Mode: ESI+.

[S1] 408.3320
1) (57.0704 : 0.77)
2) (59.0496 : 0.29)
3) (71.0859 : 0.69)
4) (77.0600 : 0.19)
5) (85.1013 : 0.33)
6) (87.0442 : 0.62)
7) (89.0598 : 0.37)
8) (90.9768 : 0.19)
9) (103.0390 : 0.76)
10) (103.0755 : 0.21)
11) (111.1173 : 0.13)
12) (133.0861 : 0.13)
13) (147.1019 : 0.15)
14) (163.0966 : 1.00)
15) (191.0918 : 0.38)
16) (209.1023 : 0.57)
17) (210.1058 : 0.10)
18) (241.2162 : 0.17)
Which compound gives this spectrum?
Ion C21H46NO6+, likely [M+NH4]+ of C21H42O6; structure open. (p = 0.98). RT = 6.1 min.
Peak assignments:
m/z 209.1023 C8H17O6+
m/z 191.0918 C8H15O5+
m/z 163.0966 C7H15O4+
m/z 147.1019 C7H15O3+
m/z 111.1173 C8H15+
m/z 103.0755 C5H11O2+
m/z 103.0390 C4H7O3+
m/z 87.0442 C4H7O2+
m/z 85.1013 C6H13+
m/z 77.0600 C3H9O2+
m/z 71.0859 C5H11+
m/z 59.0496 C3H7O+
m/z 57.0704 C4H9+
Structure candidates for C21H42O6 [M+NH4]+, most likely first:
2-[2-[2-(2-tridecoxyethoxy)ethoxy]ethoxy]acetic acid, CCCCCCCCCCCCCOCCOCCOCCOCC(=O)O: 0.30
something else: 0.70

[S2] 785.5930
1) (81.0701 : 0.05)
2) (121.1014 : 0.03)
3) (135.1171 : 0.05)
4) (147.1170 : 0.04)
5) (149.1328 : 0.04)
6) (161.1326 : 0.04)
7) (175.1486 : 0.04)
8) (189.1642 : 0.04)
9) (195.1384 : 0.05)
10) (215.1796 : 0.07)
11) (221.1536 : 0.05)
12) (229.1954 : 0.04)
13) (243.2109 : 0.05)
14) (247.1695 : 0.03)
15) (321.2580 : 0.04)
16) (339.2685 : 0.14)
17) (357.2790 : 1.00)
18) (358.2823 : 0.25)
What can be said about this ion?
Ion formula C48H81O8+; adduct and structure open. (p = 1.00). RT = 5.0 min.
Peak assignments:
m/z 357.2790 C24H37O2+
m/z 339.2685 C24H35O+
m/z 321.2580 C24H33+
m/z 243.2109 C18H27+
m/z 221.1536 C14H21O2+
m/z 215.1796 C16H23+
m/z 195.1384 C12H19O2+
m/z 175.1486 C13H19+
m/z 161.1326 C12H17+
m/z 135.1171 C10H15+
m/z 81.0701 C6H9+
Structure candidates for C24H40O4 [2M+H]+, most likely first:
Deoxycholic acid, CC(CCC(=O)O)C1CCC2C3CCC4CC(O)CCC4(C)C3CC(O)C12C: 0.30
ChenoDeoxyCholic acid, CC(CCC(=O)O)C1CCC2C3C(O)CC4CC(O)CCC4(C)C3CCC12C: 0.13
Hyodeoxycholic acid, CC(CCC(=O)O)C1CCC2C3CC(O)C4CC(O)CCC4(C)C3CCC12C: 0.05
CC(CCC(=O)O)C1CCC2C3CCC4CC(O)CCC4(C)C3C(O)CC12C: 0.04
1beta,3alpha-Dihydroxy-5beta-cholan-24-oic Acid, CC(CCC(=O)O)C1CCC2C3CCC4CC(O)CC(O)C4(C)C3CCC12C: 0.03
something else: 0.45

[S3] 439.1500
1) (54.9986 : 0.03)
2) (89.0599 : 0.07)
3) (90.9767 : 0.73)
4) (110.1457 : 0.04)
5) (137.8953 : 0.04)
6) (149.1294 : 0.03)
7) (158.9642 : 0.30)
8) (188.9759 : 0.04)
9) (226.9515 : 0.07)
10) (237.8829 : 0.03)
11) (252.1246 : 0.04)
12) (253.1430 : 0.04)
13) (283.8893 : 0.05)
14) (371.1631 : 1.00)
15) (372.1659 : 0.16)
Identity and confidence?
No annotation. RT = 5.7 min

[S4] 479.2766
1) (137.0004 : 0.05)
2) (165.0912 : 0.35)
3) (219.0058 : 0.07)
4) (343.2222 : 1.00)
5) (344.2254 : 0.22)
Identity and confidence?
Unassigned. RT = 6.1 min

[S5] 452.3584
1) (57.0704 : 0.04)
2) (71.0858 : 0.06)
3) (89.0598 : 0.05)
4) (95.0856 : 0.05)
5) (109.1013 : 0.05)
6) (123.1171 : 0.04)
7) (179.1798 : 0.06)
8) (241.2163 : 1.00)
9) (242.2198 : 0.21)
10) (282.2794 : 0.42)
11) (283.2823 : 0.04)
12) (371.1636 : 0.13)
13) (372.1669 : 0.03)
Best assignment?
Ion C23H50NO7+, likely [M+NH4]+ of C23H46O7; structure open. (p = 0.93). RT = 5.8 min.
Peak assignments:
m/z 241.2163 C15H29O2+
m/z 179.1798 C13H23+
m/z 123.1171 C9H15+
m/z 109.1013 C8H13+
m/z 95.0856 C7H11+
m/z 89.0598 C4H9O2+
m/z 71.0858 C5H11+
m/z 57.0704 C4H9+

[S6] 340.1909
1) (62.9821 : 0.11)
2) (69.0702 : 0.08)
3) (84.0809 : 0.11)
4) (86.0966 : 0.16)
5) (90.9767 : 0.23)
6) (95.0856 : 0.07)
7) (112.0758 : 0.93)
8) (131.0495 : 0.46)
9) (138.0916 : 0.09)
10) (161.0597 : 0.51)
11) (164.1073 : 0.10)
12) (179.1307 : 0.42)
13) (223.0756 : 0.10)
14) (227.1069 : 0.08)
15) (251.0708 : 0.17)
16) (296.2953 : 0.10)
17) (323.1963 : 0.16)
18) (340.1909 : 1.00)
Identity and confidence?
Ion formula C21H26NO3+; adduct and structure open. (p = 0.99). RT = 5.4 min.
Peak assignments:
m/z 340.1909 C21H26NO3+ (precursor)
m/z 227.1069 C15H15O2+
m/z 223.0756 C15H11O2+
m/z 179.1307 C11H17NO+•
m/z 164.1073 C10H14NO+
m/z 161.0597 C10H9O2+
m/z 138.0916 C8H12NO+
m/z 131.0495 C9H7O+
m/z 112.0758 C6H10NO+
m/z 95.0856 C7H11+
m/z 86.0966 C5H12N+
m/z 84.0809 C5H10N+
m/z 69.0702 C5H9+

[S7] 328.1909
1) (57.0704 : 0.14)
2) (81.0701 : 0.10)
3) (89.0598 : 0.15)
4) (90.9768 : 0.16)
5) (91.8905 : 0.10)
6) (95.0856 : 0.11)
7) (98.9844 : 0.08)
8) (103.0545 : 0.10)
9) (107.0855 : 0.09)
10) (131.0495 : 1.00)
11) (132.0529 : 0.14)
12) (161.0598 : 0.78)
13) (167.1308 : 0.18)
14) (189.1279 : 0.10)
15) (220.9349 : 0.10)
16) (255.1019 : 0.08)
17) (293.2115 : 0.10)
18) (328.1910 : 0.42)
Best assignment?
Ion formula C20H26NO3+; adduct and structure open. (p = 1.00). RT = 5.2 min.
Peak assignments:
m/z 328.1910 C20H26NO3+ (precursor)
m/z 255.1019 C16H15O3+ (loss of C4H11N)
m/z 189.1279 C13H17O+
m/z 161.0598 C10H9O2+
m/z 131.0495 C9H7O+
m/z 107.0855 C8H11+
m/z 103.0545 C8H7+
m/z 95.0856 C7H11+
m/z 81.0701 C6H9+
m/z 57.0704 C4H9+

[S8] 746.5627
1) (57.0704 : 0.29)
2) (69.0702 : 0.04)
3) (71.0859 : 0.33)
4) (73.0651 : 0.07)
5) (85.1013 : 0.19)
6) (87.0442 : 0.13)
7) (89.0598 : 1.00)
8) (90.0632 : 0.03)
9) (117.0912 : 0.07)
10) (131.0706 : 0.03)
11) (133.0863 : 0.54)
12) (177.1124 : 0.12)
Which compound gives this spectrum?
Ion C37H80NO13+, likely [M+NH4]+ of C37H76O13; structure open. (p = 0.98). RT = 6.0 min.
Peak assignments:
m/z 177.1124 C8H17O4+
m/z 133.0863 C6H13O3+
m/z 117.0912 C6H13O2+
m/z 89.0598 C4H9O2+
m/z 87.0442 C4H7O2+
m/z 85.1013 C6H13+
m/z 73.0651 C4H9O+
m/z 71.0859 C5H11+
m/z 57.0704 C4H9+
Structure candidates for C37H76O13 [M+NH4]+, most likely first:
CCCCCCCCCCCCCOCCOCCOCCOCCOCCOCCOCCOCCOCCOCCOCCOCCO: 0.30
CC(C)CCCCCCCCCCOCCOCCOCCOCCOCCOCCOCCOCCOCCOCCOCCOCCO: 0.06
something else: 0.64

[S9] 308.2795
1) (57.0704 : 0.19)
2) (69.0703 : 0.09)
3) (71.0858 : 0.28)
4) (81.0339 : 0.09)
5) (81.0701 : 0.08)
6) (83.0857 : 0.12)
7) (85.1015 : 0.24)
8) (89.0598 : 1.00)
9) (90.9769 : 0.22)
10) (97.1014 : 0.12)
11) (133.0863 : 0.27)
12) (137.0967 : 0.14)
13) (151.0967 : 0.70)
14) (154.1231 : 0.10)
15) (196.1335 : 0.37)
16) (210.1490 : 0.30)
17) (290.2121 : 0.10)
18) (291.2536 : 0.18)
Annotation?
Ion C16H38NO4+, likely [M+NH4]+ of C16H34O4; structure open. Likely class: Organooxygen compounds. (p = 0.93). RT = 5.4 min.
Peak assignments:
m/z 291.2536 C16H35O4+ (loss of NH3)
m/z 154.1231 C9H16NO+
m/z 151.0967 C6H15O4+
m/z 137.0967 C9H13O+
m/z 97.1014 C7H13+
m/z 85.1015 C6H13+
m/z 83.0857 C6H11+
m/z 81.0701 C6H9+
m/z 81.0339 C5H5O+
m/z 71.0858 C5H11+
m/z 69.0703 C5H9+
m/z 57.0704 C4H9+
Structure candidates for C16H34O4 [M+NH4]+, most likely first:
2-[2-(2-decoxyethoxy)ethoxy]ethanol, CCCCCCCCCCOCCOCCOCCO: 0.49
2-[2-[2-(8-methylnonoxy)ethoxy]ethoxy]ethanol, CC(C)CCCCCCCOCCOCCOCCO: 0.14
2-[2-[2-(3-methylnonoxy)ethoxy]ethoxy]ethanol, CCCCCCC(C)CCOCCOCCOCCO: 0.06
2-[2-[2-(7-methylnonoxy)ethoxy]ethoxy]ethanol, CCC(C)CCCCCCOCCOCCOCCO: 0.04
something else: 0.27

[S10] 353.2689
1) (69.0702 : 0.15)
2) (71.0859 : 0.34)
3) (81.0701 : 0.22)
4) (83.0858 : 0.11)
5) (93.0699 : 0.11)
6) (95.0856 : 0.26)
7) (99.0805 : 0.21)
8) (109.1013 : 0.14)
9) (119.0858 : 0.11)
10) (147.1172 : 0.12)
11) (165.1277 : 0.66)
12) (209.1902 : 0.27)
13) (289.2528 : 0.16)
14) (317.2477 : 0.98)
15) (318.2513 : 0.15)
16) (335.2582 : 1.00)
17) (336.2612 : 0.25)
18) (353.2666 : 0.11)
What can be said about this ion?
Ion C21H37O4+, likely [M+H]+ of C21H36O4; structure open. (p = 0.92). RT = 5.8 min.
Peak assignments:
m/z 353.2666 C21H37O4+ (precursor)
m/z 335.2582 C21H35O3+ (loss of H2O)
m/z 317.2477 C21H33O2+ (loss of 2 H2O)
m/z 289.2528 C20H33O+ (loss of CH2O2 + H2O)
m/z 209.1902 C14H25O+
m/z 165.1277 C11H17O+
m/z 147.1172 C11H15+
m/z 119.0858 C9H11+
m/z 109.1013 C8H13+
m/z 99.0805 C6H11O+
m/z 95.0856 C7H11+
m/z 93.0699 C7H9+
m/z 83.0858 C6H11+
m/z 81.0701 C6H9+
m/z 71.0859 C5H11+
m/z 69.0702 C5H9+

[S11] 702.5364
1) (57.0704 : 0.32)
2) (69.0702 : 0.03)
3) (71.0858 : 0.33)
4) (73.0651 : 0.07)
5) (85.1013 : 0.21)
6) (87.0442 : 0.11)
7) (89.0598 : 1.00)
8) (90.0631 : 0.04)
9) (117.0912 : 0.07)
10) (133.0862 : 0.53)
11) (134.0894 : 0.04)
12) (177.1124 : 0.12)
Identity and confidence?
Ion C35H76NO12+, likely [M+NH4]+ of C35H72O12; structure open. Likely class: Organooxygen compounds. (p = 0.96). RT = 6.1 min.
Peak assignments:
m/z 177.1124 C8H17O4+
m/z 133.0862 C6H13O3+
m/z 117.0912 C6H13O2+
m/z 89.0598 C4H9O2+
m/z 87.0442 C4H7O2+
m/z 85.1013 C6H13+
m/z 73.0651 C4H9O+
m/z 71.0858 C5H11+
m/z 57.0704 C4H9+
Structure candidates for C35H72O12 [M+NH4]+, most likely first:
CCCCCCCCCCCCCOCCOCCOCCOCCOCCOCCOCCOCCOCCOCCOCCO: 0.30
CC(C)CCCCCCCCCCOCCOCCOCCOCCOCCOCCOCCOCCOCCOCCOCCO: 0.08
something else: 0.62

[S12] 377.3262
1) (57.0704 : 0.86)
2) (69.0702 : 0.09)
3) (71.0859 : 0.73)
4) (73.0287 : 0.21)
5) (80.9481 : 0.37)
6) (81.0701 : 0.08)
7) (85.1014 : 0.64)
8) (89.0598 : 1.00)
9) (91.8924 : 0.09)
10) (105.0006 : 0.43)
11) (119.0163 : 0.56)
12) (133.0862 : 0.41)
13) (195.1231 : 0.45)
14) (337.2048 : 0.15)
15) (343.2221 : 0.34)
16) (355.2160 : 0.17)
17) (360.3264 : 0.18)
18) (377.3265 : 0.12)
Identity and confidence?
Ion C21H45O5+, likely [M+H]+ of C21H44O5; structure open. Likely class: Organooxygen compounds. (p = 0.92). RT = 6.1 min.
Peak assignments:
m/z 377.3265 C21H45O5+ (precursor)
m/z 195.1231 C8H19O5+
m/z 85.1014 C6H13+
m/z 81.0701 C6H9+
m/z 73.0287 C3H5O2+
m/z 71.0859 C5H11+
m/z 69.0702 C5H9+
m/z 57.0704 C4H9+
Structure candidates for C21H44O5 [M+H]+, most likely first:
2-[2-[2-(2-tridecoxyethoxy)ethoxy]ethoxy]ethanol, CCCCCCCCCCCCCOCCOCCOCCOCCO: 0.38
2-[2-[2-(2-tridecan-7-yloxyethoxy)ethoxy]ethoxy]ethanol, CCCCCCC(CCCCCC)OCCOCCOCCOCCO: 0.06
2-[2-[2-(2-tridecan-6-yloxyethoxy)ethoxy]ethoxy]ethanol, CCCCCCCC(CCCCC)OCCOCCOCCOCCO: 0.05
2-[2-[2-(2-tridecan-5-yloxyethoxy)ethoxy]ethoxy]ethanol, CCCCCCCCC(CCCC)OCCOCCOCCOCCO: 0.04
something else: 0.47

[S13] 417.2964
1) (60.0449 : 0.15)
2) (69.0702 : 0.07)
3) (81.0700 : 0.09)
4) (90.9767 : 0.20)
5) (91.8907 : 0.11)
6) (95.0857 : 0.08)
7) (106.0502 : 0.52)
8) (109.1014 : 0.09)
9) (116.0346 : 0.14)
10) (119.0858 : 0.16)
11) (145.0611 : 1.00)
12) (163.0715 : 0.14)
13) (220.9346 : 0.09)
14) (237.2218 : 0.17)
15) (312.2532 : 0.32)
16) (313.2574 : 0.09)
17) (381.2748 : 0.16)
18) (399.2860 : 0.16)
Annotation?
Ion C21H41N2O6+, likely [M+H]+ of C21H40N2O6; structure open. (p = 0.95). RT = 5.2 min.
Peak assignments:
m/z 399.2860 C21H39N2O5+ (loss of H2O)
m/z 381.2748 C21H37N2O4+ (loss of 2 H2O)
m/z 312.2532 C18H34NO3+
m/z 237.2218 C16H29O+
m/z 163.0715 C5H11N2O4+
m/z 145.0611 C5H9N2O3+
m/z 119.0858 C9H11+
m/z 116.0346 C4H6NO3+
m/z 109.1014 C8H13+
m/z 106.0502 C3H8NO3+
m/z 95.0857 C7H11+
m/z 81.0700 C6H9+
m/z 69.0702 C5H9+
m/z 60.0449 C2H6NO+
Structure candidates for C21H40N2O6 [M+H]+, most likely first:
CCCCCCCCCCCCCC(O)CC(=O)NCC(=O)NC(CO)C(=O)O (in silico): 0.15
CC(C)CCCCCCCCCCC(O)CC(=O)NCC(=O)NC(CO)C(=O)O (in silico): 0.06
something else: 0.79

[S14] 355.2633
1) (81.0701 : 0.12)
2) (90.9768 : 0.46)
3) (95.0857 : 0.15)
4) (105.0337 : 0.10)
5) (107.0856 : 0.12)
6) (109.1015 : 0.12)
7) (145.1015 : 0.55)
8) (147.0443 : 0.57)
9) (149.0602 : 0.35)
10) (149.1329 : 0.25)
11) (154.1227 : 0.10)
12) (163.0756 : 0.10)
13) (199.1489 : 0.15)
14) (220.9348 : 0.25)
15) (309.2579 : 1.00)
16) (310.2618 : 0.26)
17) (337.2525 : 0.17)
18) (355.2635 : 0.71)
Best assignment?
Ion formula C24H35O2+; adduct and structure open. May be an in-source fragment. (p = 1.00). RT = 4.7 min.
Peak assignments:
m/z 355.2635 C24H35O2+ (precursor)
m/z 337.2525 C24H33O+ (loss of H2O)
m/z 309.2579 C23H33+ (loss of CH2O2)
m/z 199.1489 C15H19+
m/z 163.0756 C10H11O2+
m/z 149.1329 C11H17+
m/z 149.0602 C9H9O2+
m/z 147.0443 C9H7O2+
m/z 145.1015 C11H13+
m/z 109.1015 C8H13+
m/z 107.0856 C8H11+
m/z 105.0337 C7H5O+
m/z 95.0857 C7H11+
m/z 81.0701 C6H9+

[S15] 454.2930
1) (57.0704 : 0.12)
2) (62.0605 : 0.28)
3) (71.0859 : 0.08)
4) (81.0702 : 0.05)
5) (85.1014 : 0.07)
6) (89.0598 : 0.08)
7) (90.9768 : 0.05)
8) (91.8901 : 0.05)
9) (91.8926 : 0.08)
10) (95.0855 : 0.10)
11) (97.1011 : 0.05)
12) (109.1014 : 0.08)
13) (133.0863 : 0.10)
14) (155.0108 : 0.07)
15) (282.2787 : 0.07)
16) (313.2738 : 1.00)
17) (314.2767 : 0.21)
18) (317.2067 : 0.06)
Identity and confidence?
LPE 16:0, C21H44NO7P, [M+H]+; lysophosphatidylethanolamine by its class-specific fragments. RT = 5.3 min.
Peak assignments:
m/z 313.2738 C19H37O3+
m/z 282.2787 C18H36NO+
m/z 155.0108 C3H8O5P+
m/z 133.0863 C6H13O3+
m/z 109.1014 C8H13+
m/z 97.1011 C7H13+
m/z 95.0855 C7H11+
m/z 89.0598 C4H9O2+
m/z 85.1014 C6H13+
m/z 81.0702 C6H9+
m/z 71.0859 C5H11+
m/z 62.0605 C2H8NO+
m/z 57.0704 C4H9+

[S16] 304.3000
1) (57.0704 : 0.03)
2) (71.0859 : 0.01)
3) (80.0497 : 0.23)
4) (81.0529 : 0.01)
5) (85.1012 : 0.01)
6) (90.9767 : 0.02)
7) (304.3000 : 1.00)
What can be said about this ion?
Ion formula C21H38N+; adduct and structure open. (p = 1.00). RT = 6.0 min.
Peak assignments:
m/z 304.3000 C21H38N+ (precursor)
m/z 80.0497 C5H6N+
m/z 71.0859 C5H11+
m/z 57.0704 C4H9+

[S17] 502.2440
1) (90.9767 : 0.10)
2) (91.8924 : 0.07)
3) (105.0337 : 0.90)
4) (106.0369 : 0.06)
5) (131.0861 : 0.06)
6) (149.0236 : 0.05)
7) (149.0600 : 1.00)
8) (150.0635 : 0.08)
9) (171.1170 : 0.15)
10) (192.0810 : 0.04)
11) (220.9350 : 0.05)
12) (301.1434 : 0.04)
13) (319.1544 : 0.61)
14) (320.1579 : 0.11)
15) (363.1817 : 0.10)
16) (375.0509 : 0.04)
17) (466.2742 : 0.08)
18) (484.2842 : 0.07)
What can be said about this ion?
Ion C27H36NO8+, likely [M+NH4]+ of C27H32O8; structure open. (p = 0.95). RT = 5.2 min.
Peak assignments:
m/z 363.1817 C20H27O6+
m/z 319.1544 C18H23O5+
m/z 301.1434 C18H21O4+
m/z 171.1170 C13H15+
m/z 149.0600 C9H9O2+
m/z 149.0236 C8H5O3+
m/z 131.0861 C10H11+
m/z 105.0337 C7H5O+
Structure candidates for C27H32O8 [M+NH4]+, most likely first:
O=C(CCCCCCCC(=O)OCCOC(=O)c1ccccc1)OCCOC(=O)c1ccccc1 (in silico): 0.17
something else: 0.83

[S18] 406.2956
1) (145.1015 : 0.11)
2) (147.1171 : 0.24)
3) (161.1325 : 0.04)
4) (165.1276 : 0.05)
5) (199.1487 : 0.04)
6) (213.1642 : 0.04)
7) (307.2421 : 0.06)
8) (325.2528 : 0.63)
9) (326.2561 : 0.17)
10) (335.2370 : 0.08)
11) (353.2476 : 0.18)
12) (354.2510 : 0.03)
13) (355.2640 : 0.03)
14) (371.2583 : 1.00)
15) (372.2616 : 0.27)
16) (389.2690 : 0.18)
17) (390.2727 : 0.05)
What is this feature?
Ion formula C24H40NO4+; adduct and structure open. (p = 1.00). RT = 4.8 min.
Peak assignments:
m/z 389.2690 C24H37O4+ (loss of NH3)
m/z 371.2583 C24H35O3+ (loss of H2O + NH3)
m/z 353.2476 C24H33O2+ (loss of 2 H2O + NH3)
m/z 335.2370 C24H31O+ (loss of H9NO3)
m/z 325.2528 C23H33O+ (loss of CH7NO3)
m/z 307.2421 C23H31+ (loss of CH9NO4)
m/z 199.1487 C15H19+
m/z 165.1276 C11H17O+
m/z 161.1325 C12H17+
m/z 147.1171 C11H15+
m/z 145.1015 C11H13+

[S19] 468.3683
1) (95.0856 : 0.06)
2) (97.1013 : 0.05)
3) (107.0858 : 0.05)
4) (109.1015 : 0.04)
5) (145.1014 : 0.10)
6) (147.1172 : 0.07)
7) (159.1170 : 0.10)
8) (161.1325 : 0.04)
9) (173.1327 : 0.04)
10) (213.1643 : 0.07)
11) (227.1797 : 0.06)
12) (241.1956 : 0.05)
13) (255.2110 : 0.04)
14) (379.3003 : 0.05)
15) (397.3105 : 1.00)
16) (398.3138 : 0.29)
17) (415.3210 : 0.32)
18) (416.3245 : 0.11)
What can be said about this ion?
Neutral formula C27H46O5 ([M+NH4]+); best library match trihydroxycholestanoic acid, SMILES C1(O)CC2CC(O)CCC2(C)C2CC(O)C3(C)C(C(C)CCCC(C)C(=O)O)CCC3C12. RT = 5.0 min.
Peak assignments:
m/z 415.3210 C27H43O3+ (loss of 2 H2O + NH3)
m/z 397.3105 C27H41O2+ (loss of H9NO3)
m/z 379.3003 C27H39O+ (loss of H11NO4)
m/z 255.2110 C19H27+
m/z 241.1956 C18H25+
m/z 227.1797 C17H23+
m/z 213.1643 C16H21+
m/z 173.1327 C13H17+
m/z 161.1325 C12H17+
m/z 159.1170 C12H15+
m/z 147.1172 C11H15+
m/z 145.1014 C11H13+
m/z 109.1015 C8H13+
m/z 107.0858 C8H11+
m/z 97.1013 C7H13+
m/z 95.0856 C7H11+

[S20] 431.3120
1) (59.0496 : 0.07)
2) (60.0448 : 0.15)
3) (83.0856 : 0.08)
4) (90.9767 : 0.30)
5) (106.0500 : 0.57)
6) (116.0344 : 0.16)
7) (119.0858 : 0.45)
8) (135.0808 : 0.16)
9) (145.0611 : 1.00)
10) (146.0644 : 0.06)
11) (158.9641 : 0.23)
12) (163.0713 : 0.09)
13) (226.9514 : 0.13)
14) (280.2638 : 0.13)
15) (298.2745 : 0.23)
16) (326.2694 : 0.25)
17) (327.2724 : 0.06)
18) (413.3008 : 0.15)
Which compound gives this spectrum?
Ion C22H43N2O6+, likely [M+H]+ of C22H42N2O6; structure open. Likely class: Carboxylic acids and derivatives. (p = 0.97). RT = 5.4 min.
Peak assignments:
m/z 413.3008 C22H41N2O5+ (loss of H2O)
m/z 326.2694 C19H36NO3+
m/z 298.2745 C18H36NO2+
m/z 280.2638 C18H34NO+
m/z 163.0713 C5H11N2O4+
m/z 145.0611 C5H9N2O3+
m/z 135.0808 C9H11O+
m/z 119.0858 C9H11+
m/z 116.0344 C4H6NO3+
m/z 106.0500 C3H8NO3+
m/z 83.0856 C6H11+
m/z 60.0448 C2H6NO+
m/z 59.0496 C3H7O+
Structure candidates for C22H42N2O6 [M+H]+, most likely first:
N-3-hydroxy-13-methyl-hexadecanoyl glycyl-serine, CC(C)CCCCCCCCCCCC(O)CC(=O)NCC(=O)NC(CO)C(=O)O: 0.30
CCCCCCCCCCCCCCC(O)CC(=O)NCC(=O)NC(CO)C(=O)O (in silico): 0.03
CCCC(C)CCCCCCCCCC(O)CC(=O)NCC(=O)NC(CO)C(=O)O: 0.03
something else: 0.64

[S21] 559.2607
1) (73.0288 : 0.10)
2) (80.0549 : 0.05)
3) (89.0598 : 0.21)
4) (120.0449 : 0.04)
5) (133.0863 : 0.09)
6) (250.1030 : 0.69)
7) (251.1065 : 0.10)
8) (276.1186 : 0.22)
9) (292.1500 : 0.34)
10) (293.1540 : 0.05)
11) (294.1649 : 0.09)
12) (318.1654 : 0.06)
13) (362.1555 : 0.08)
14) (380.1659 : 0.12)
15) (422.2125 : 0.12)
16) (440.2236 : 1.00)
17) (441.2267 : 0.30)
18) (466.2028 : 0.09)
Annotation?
Ion C33H36FN2O5+, likely [M+H]+ of C33H35FN2O5; structure open. (p = 0.99). RT = 4.9 min.
Peak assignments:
m/z 318.1654 C22H21FN+
m/z 294.1649 C20H21FN+
m/z 292.1500 C20H19FN+
m/z 276.1186 C19H15FN+
m/z 250.1030 C17H13FN+
m/z 73.0288 C3H5O2+

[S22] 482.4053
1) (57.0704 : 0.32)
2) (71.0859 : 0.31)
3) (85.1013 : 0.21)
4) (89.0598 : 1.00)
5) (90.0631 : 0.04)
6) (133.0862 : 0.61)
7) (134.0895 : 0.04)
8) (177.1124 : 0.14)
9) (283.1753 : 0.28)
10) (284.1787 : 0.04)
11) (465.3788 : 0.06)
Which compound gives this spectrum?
Ion C25H56NO7+, likely [M+NH4]+ of C25H52O7; structure open. (p = 1.00). RT = 6.2 min.
Peak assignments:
m/z 465.3788 C25H53O7+ (loss of NH3)
m/z 283.1753 C12H27O7+
m/z 85.1013 C6H13+
m/z 71.0859 C5H11+
m/z 57.0704 C4H9+
Structure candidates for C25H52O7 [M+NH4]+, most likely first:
CCCCCCCCCCCCCOCCOCCOCCOCCOCCOCCO: 0.30
CC(C)CCCCCCCCCCOCCOCCOCCOCCOCCOCCO: 0.11
something else: 0.59

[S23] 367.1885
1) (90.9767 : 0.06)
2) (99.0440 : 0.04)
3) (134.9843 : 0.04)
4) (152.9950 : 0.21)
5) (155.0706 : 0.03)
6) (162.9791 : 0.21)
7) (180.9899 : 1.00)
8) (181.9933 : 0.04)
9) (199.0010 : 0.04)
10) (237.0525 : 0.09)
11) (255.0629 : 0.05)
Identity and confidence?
Ion C16H32O7P+, likely [M+H]+ of C16H31O7P; structure open. Likely class: Organic phosphonic acids and derivatives. (p = 0.92). RT = 4.8 min.
Peak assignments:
m/z 255.0629 C8H16O7P+
m/z 237.0525 C8H14O6P+
m/z 180.9899 C4H6O6P+
m/z 162.9791 C4H4O5P+
m/z 152.9950 C3H6O5P+
m/z 134.9843 C3H4O4P+
Structure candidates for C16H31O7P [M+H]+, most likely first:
CCCCOC(=O)CC(C(=O)O)P(=O)(OCCCC)OCCCC (in silico): 0.07
CCCCOC(=O)CC(C(=O)OCCCC)P(=O)(OCC)OCC (in silico): 0.05
something else: 0.88

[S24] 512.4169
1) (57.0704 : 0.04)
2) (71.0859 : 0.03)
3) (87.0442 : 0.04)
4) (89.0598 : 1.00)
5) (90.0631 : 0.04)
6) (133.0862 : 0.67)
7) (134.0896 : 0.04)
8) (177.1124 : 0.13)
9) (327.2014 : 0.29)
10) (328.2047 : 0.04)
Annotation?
Ion C26H58NO8+, likely [M+NH4]+ of C26H54O8; structure open. (p = 0.96). RT = 5.9 min.
Peak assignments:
m/z 327.2014 C14H31O8+
m/z 177.1124 C8H17O4+
m/z 133.0862 C6H13O3+
m/z 89.0598 C4H9O2+
Structure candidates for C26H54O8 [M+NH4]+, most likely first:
Dodecylheptaglycol, CCCCCCCCCCCCOCCOCCOCCOCCOCCOCCOCCO: 0.30
CCCCCCCCCCC(C)OCCOCCOCCOCCOCCOCCOCCO (in silico): 0.05
something else: 0.65

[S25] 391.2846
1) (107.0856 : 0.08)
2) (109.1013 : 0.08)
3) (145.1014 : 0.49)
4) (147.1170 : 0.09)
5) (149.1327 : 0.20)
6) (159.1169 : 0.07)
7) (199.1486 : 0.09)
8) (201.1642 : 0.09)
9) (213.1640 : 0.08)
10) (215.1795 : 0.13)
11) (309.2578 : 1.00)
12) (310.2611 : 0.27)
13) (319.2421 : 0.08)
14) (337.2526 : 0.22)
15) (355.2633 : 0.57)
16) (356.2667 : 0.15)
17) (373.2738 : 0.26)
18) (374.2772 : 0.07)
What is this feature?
Putatively 12-Ketolithocholic acid (C24H38O4, [M+H]+): CC(CCC(=O)O)C1CCC2C3CCC4CC(O)CCC4(C)C3CC(=O)C12C. RT = 4.7 min.
Peak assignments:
m/z 373.2738 C24H37O3+ (loss of H2O)
m/z 355.2633 C24H35O2+ (loss of 2 H2O)
m/z 337.2526 C24H33O+ (loss of 3 H2O)
m/z 319.2421 C24H31+ (loss of H8O4)
m/z 309.2578 C23H33+ (loss of CH6O4)
m/z 215.1795 C16H23+
m/z 213.1640 C16H21+
m/z 201.1642 C15H21+
m/z 199.1486 C15H19+
m/z 159.1169 C12H15+
m/z 149.1327 C11H17+
m/z 147.1170 C11H15+
m/z 145.1014 C11H13+
m/z 109.1013 C8H13+
m/z 107.0856 C8H11+

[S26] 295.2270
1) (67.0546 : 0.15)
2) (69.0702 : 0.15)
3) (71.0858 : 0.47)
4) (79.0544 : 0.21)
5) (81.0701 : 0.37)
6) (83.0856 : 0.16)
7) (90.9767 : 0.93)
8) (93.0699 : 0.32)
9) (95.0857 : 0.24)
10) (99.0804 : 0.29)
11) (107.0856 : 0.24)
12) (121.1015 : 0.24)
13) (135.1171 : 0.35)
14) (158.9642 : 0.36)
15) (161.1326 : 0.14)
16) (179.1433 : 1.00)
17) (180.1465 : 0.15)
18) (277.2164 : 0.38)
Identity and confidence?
Ion C18H31O3+, likely [M+H]+ of C18H30O3; structure open. (p = 0.81). RT = 5.6 min.
Peak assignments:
m/z 277.2164 C18H29O2+ (loss of H2O)
m/z 179.1433 C12H19O+
m/z 161.1326 C12H17+
m/z 135.1171 C10H15+
m/z 121.1015 C9H13+
m/z 107.0856 C8H11+
m/z 99.0804 C6H11O+
m/z 95.0857 C7H11+
m/z 93.0699 C7H9+
m/z 83.0856 C6H11+
m/z 81.0701 C6H9+
m/z 79.0544 C6H7+
m/z 71.0858 C5H11+
m/z 69.0702 C5H9+
m/z 67.0546 C5H7+

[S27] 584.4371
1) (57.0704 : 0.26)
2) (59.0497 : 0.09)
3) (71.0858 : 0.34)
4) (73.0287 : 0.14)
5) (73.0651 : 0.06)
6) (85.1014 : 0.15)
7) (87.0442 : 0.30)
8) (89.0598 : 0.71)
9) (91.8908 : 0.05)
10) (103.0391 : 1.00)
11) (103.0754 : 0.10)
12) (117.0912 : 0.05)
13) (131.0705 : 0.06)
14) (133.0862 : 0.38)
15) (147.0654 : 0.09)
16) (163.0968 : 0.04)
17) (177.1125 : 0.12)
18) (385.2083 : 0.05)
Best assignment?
Ion C29H62NO10+, likely [M+NH4]+ of C29H58O10; structure open. (p = 0.98). RT = 6.1 min.
Peak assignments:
m/z 385.2083 C16H33O10+
m/z 177.1125 C8H17O4+
m/z 147.0654 C6H11O4+
m/z 133.0862 C6H13O3+
m/z 131.0705 C6H11O3+
m/z 117.0912 C6H13O2+
m/z 103.0754 C5H11O2+
m/z 103.0391 C4H7O3+
m/z 89.0598 C4H9O2+
m/z 87.0442 C4H7O2+
m/z 85.1014 C6H13+
m/z 73.0651 C4H9O+
m/z 73.0287 C3H5O2+
m/z 71.0858 C5H11+
m/z 59.0497 C3H7O+
m/z 57.0704 C4H9+
Structure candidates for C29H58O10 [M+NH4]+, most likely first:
CCCCCCCCCCCCCOCCOCCOCCOCCOCCOCCOCCOCC(=O)O: 0.50
something else: 0.50

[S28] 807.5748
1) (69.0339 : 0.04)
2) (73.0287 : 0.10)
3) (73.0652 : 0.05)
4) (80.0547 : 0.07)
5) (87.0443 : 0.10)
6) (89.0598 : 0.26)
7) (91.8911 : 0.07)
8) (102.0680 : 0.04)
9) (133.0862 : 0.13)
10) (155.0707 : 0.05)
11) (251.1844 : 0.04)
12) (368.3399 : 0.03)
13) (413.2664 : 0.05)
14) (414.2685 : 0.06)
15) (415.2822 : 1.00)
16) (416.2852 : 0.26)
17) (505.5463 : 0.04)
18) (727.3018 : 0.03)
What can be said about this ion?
Ion formula C48H80NaO8+; adduct and structure open. (p = 0.97). RT = 5.0 min.
Peak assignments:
m/z 415.2822 C24H40NaO4+
m/z 413.2664 C24H38NaO4+
m/z 155.0707 C8H11O3+
m/z 87.0443 C4H7O2+
m/z 73.0652 C4H9O+
m/z 73.0287 C3H5O2+
m/z 69.0339 C4H5O+

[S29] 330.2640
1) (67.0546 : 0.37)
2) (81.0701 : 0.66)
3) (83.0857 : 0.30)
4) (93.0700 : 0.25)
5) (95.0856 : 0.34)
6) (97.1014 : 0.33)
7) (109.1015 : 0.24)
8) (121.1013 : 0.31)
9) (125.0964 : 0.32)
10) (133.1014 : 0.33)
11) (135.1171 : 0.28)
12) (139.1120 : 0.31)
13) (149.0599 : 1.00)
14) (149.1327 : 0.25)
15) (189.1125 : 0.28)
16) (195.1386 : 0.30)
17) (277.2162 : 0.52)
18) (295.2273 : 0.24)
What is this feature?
Ion C18H36NO4+, likely [M+NH4]+ of C18H32O4; structure open. (p = 0.94). RT = 4.9 min.
Peak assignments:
m/z 295.2273 C18H31O3+ (loss of H2O + NH3)
m/z 277.2162 C18H29O2+ (loss of 2 H2O + NH3)
m/z 189.1125 C9H17O4+
m/z 149.1327 C11H17+
m/z 149.0599 C9H9O2+
m/z 139.1120 C9H15O+
m/z 135.1171 C10H15+
m/z 133.1014 C10H13+
m/z 125.0964 C8H13O+
m/z 121.1013 C9H13+
m/z 109.1015 C8H13+
m/z 97.1014 C7H13+
m/z 95.0856 C7H11+
m/z 93.0700 C7H9+
m/z 83.0857 C6H11+
m/z 81.0701 C6H9+
m/z 67.0546 C5H7+

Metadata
Species: Homo sapiens
Acquired on: Q Exactive
Study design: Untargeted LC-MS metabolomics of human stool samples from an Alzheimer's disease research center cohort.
Material: stool
Project: U19 Stanford ADRC Samples
